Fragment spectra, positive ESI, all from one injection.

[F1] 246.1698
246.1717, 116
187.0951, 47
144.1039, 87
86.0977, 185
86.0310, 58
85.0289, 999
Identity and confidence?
The ion is C12H24NO4+. Estimated probability 0.99. Elutes at 116 s.
Fragment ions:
- 85.0289 C4H5O2+
- 187.0951 C9H15O4+ loss of C3H9N
- 246.1717 precursor

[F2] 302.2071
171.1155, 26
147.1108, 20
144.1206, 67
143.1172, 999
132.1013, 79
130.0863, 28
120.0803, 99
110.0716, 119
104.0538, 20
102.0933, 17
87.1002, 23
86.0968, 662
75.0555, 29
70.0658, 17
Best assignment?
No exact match. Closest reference: ValylIsoleucine, CCC(C)C(NC(=O)C(N)C(C)C)C(=O)O ([M+H]+ 231.1703), shifted by +71.0371 (+C3H5NO). Likely C14H27N3O4, observed as [M+H]+. The link is tentative. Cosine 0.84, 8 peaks. Elutes at 182 s.
Fragment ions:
- 70.0658 C4H8N+
- 86.0968 C5H12N+
- 132.1013 C6H14NO2+
- 143.1172 C7H15N2O+

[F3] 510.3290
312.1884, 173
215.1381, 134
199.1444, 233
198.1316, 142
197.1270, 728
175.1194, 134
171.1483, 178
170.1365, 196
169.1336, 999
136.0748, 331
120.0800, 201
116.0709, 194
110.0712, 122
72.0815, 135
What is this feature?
Ion C25H44N5O6+, likely [M+H]+ of C25H43N5O6; structure open. Likely class: Polypeptides. Estimated probability 0.94. Elutes at 188 s.
Chance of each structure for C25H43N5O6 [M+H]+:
- 0.47 CC(C)C(N)C(=O)NC(C(=O)N1CCCC1C(=O)NC(C(=O)N1CCCC1C(=O)O)C(C)C)C(C)C
- 0.03 CC(C)C(NC(=O)C1CCCN1)C(=O)NC(C(=O)NC(C(=O)N1CCCC1C(=O)O)C(C)C)C(C)C (in silico)
- 0.50 none of these
Fragment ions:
- 72.0815 C4H10N+
- 110.0712 C5H8N3+
- 116.0709 C5H10NO2+
- 136.0748 C8H10NO+
- 169.1336 C9H17N2O+
- 171.1483 C9H19N2O+
- 199.1444 C10H19N2O2+
- 215.1381 C10H19N2O3+
- 312.1884 C10H26N5O6+

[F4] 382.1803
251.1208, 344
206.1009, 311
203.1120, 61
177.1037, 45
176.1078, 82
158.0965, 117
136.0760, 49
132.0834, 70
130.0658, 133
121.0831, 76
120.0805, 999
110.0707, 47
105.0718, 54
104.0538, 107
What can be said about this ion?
Ion C18H28N3O4S+, likely [M+H]+ of C18H27N3O4S; structure open. Estimated probability 0.92. Elutes at 202 s.
Fragment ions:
- 110.0707 C5H8N3+
- 132.0834 C6H14NS+
- 136.0760 C8H10NO+
- 158.0965 C11H12N+
- 251.1208 C13H19N2OS+

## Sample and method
Species: Mus musculus
Mass spectrometer: impact
Preparation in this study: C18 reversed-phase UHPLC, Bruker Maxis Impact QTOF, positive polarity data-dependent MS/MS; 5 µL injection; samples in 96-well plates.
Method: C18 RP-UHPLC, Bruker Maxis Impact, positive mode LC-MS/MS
Keywords: GNPS, Metabolomics, mus musculus
